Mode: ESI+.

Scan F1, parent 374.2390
[57.0341,6.3] "C3H5O+",[72.0812,15.0],[87.0442,16.6] "C4H7O2+",[89.0599,100.0] "C4H9O2+",[101.0599,13.0] "C5H9O2+",[133.0861,65.5] "C6H13O3+",[145.0863,6.2] "C7H13O3+",[177.1126,14.6] "C8H17O4+",[195.1227,7.3] "C8H19O5+",[233.0108,7.8],[239.1494,5.6] "C10H23O6+",[303.0873,7.5],[357.2125,37.1] "C15H33O9+ loss of NH3",[358.2169,6.9]
-> Likely formula C15H32O9 ([M+NH4]+, ion C15H36NO9+). Class: Glycerolipids. Estimated probability 0.95. It comes off at 1.6 min.
Chance of each structure for C15H32O9 [M+NH4]+: 1,3-bis[2-[2-(2-hydroxyethoxy)ethoxy]ethoxy]propan-2-ol, OCCOCCOCCOCC(O)COCCOCCOCCO (0.32); OCCOCCOCC(COCCOCCO)OCCOCCO (0.07); OCCOCCOCCOCCOCCOCCOCC(O)CO (0.04); none of these (0.57)

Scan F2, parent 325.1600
[87.0443,10.2] "C4H7O2+",[89.0598,4.4] "C4H9O2+",[101.0600,5.5] "C5H9O2+",[106.0653,5.5] "C7H8N+",[113.0597,1.4] "C6H9O2+",[147.0916,2.4] "C9H11N2+",[160.0430,2.6],[174.0577,1.4],[181.0501,4.9] "C9H9O4+",[189.0696,1.1],[307.1125,3.4],[307.1511,7.6] "C12H23N2O7+ loss of H2O",[308.1527,2.7],[325.1618,100.0] "precursor"
-> Formula C12H24N2O8 ([M+H]+), rings plus double bonds: 2. No structure assigned. It comes off at 1.6 min.

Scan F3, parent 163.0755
[80.9454,4.2],[84.9599,4.0],[105.0337,100.0] "C7H5O+ loss of C3H6O",[106.0370,7.8],[107.0491,2.5],[116.9662,6.7],[138.9861,2.1],[139.9823,23.3],[140.9819,2.4],[163.0756,30.9] "precursor"
-> Ion formula C10H11O2+; adduct and structure open. Estimated probability 1.00. It comes off at 1.7 min.
Chance of each structure for C10H10O2 [M+H]+: Allyl benzoate, C=CCOC(=O)c1ccccc1 (0.30); Benzoylacetone, CC(=O)CC(=O)c1ccccc1 (0.17); none of these (0.53)

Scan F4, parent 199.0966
[93.0700,13.2] "C7H9+",[95.0493,74.1] "C6H7O+",[97.0649,12.2] "C6H9O+",[99.0442,26.7] "C5H7O2+",[111.0806,14.9] "C7H11O+ loss of C3H4O3",[121.0650,9.5] "C8H9O+ loss of C2H6O3",[128.9509,12.2],[135.0806,34.5] "C9H11O+ loss of CH2O2 + H2O",[139.0755,16.5] "C8H11O2+ loss of C2H4O2",[140.0469,22.5] "C7H8O3+•",[153.0912,17.6] "C9H13O2+ loss of CH2O2",[163.0756,39.0] "C10H11O2+ loss of 2 H2O",[181.0862,100.0] "C10H13O3+ loss of H2O",[182.0896,13.0]
-> Ion formula C10H15O4+; adduct and structure open. Estimated probability 1.00. It comes off at 1.8 min.

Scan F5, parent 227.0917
[55.0184,5.4] "C3H3O+",[73.0288,45.3] "C3H5O2+",[95.0493,3.2],[123.0442,11.4] "C7H7O2+",[140.0469,43.5] "C7H8O3+•",[141.0502,3.8],[155.0705,97.9] "C8H11O3+ loss of C3H4O2",[156.0738,9.8],[167.0704,4.1] "C9H11O3+ loss of C2H4O2",[181.0497,100.0] "C9H9O4+ loss of C2H6O",[182.0531,11.5],[209.0811,28.8] "C11H13O4+ loss of H2O",[210.0846,4.2],[227.0916,26.6] "precursor"
-> Ion formula C11H15O5+; adduct and structure open. Class: Organooxygen compounds. Estimated probability 1.00. It comes off at 1.8 min.

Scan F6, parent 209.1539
[71.0495,50.2] "C4H7O+",[93.0700,27.9] "C7H9+",[99.0442,53.0] "C5H7O2+",[99.0806,31.1] "C6H11O+",[107.0856,27.2] "C8H11+",[109.1013,23.2] "C8H13+",[123.0806,100.0] "C8H11O+ loss of C5H10O",[125.0963,62.1] "C8H13O+ loss of C5H8O",[133.1013,50.3] "C10H13+ loss of C3H8O2",[139.1119,24.1] "C9H15O+ loss of C4H6O",[151.1120,58.1] "C10H15O+ loss of C3H6O",[153.0913,27.6] "C9H13O2+ loss of C4H8",[173.1327,26.4] "C13H17+ loss of 2 H2O",[209.1540,44.9] "precursor"
-> Ion formula C13H21O2+; adduct and structure open. Estimated probability 1.00. It comes off at 2.0 min.

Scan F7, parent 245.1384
[55.0548,18.9] "C4H7+",[57.0341,15.8] "C3H5O+",[67.0547,13.5] "C5H7+",[83.0858,23.2] "C6H11+",[97.1013,80.9] "C7H13+",[107.0857,21.0] "C8H11+",[125.0963,100.0] "C8H13O+",[126.0996,9.5],[135.0806,8.5] "C9H11O+",[171.1018,21.5] "C9H15O3+ loss of C3H6O2",[189.1123,82.3] "C9H17O4+ loss of C3H4O",[190.1157,8.7],[227.1282,38.2] "C12H19O4+ loss of H2O",[245.1385,73.3] "precursor"
-> Ion formula C12H21O5+; adduct and structure open. Estimated probability 1.00. It comes off at 2.2 min.

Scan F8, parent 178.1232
[58.0657,21.5] "C3H8N+",[73.0288,6.0],[91.0544,12.0] "C7H7+ loss of C4H9NO",[105.0337,13.8] "C7H5O+ loss of C4H11N",[105.0701,1.7],[119.0493,48.8] "C8H7O+ loss of C3H9N",[119.0857,2.0] "C9H11+ loss of C2H5NO",[120.0526,4.5],[121.0285,7.9],[133.0649,2.1] "C9H9O+ loss of C2H7N",[133.1013,4.9] "C10H13+ loss of CH3NO",[147.0442,3.9],[161.0601,2.0],[178.1229,100.0] "precursor"
-> Ion formula C11H16NO+; adduct and structure open. Estimated probability 1.00. It comes off at 2.4 min.
Chance of each structure for C11H16NO [M]+: (2-formylphenyl)methyl-trimethylazanium, C[N+](C)(C)Cc1ccccc1C=O (0.16); trimethyl(phenacyl)azanium, C[N+](C)(C)CC(=O)c1ccccc1 (0.09); (3-formylphenyl)methyl-trimethylazanium, C[N+](C)(C)Cc1cccc(C=O)c1 (0.06); none of these (0.69)

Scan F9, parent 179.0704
[56.9654,5.8],[58.0657,16.9],[73.0288,9.4] "C3H5O2+",[91.0544,10.9] "C7H7+ loss of C3H4O3",[97.9914,3.0],[105.0337,100.0] "C7H5O+ loss of C3H6O2",[106.0370,7.4],[119.0493,41.0] "C8H7O+ loss of C2H4O2",[120.0526,4.5],[121.0286,34.0] "C7H5O2+ loss of C3H6O",[122.0318,2.8],[147.0442,2.7],[161.0601,2.5],[179.0706,21.8] "precursor"
-> Ion formula C10H11O3+; adduct and structure open. Estimated probability 1.00. It comes off at 2.5 min.

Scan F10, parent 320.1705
[79.0545,5.1] "C6H7+",[81.0702,19.2] "C6H9+",[95.0857,6.3] "C7H11+",[105.0701,2.8],[123.0806,100.0] "C8H11O+",[124.0840,9.5],[183.1018,41.2] "C10H15O3+",[184.1051,5.0]
-> Likely formula C14H22O7 ([M+NH4]+, ion C14H26NO7+). Estimated probability 0.99. It comes off at 2.6 min.
Chance of each structure for C14H22O7 [M+NH4]+: (3,4-diacetyloxy-5,6-dimethyloxan-2-yl)methyl acetate, CC(=O)OCC1OC(C)C(C)C(OC(C)=O)C1OC(C)=O (0.10); CC(=O)OCC1OC(C)C(OC(C)=O)C(OC(C)=O)C1C (0.03); none of these (0.87)

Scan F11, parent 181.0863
[56.9654,3.0],[79.0546,10.7] "C6H7+",[95.0493,2.9],[105.0337,100.0] "C7H5O+ loss of C3H8O2",[106.0370,8.2],[121.1014,2.1],[123.0442,26.2] "C7H7O2+ loss of C3H6O",[124.0477,2.0],[163.0757,12.0] "C10H11O2+ loss of H2O"
-> Ion formula C10H13O3+; adduct and structure open. Class: Benzene and substituted derivatives. Estimated probability 1.00. It comes off at 2.6 min.

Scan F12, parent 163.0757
[79.0546,11.2] "C6H7+ loss of C4H4O2",[105.0337,100.0] "C7H5O+ loss of C3H6O",[106.0370,7.5],[117.0700,6.9] "C9H9+ loss of CH2O2",[123.0442,22.7] "C7H7O2+ loss of C3H4",[139.9823,4.5],[145.0650,22.9] "C10H9O+ loss of H2O",[146.0684,3.1],[163.0756,37.2] "precursor"
-> Ion formula C10H11O2+; adduct and structure open. Estimated probability 1.00. It comes off at 2.6 min.

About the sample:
Sample origin: Homo sapiens
Mass spectrometer: Q Exactive
Sample metadata: method: C18 reverse phase, positive ESI, Q Exactive; material: feces; time: day 6; extract: ethanol-water (9:1)
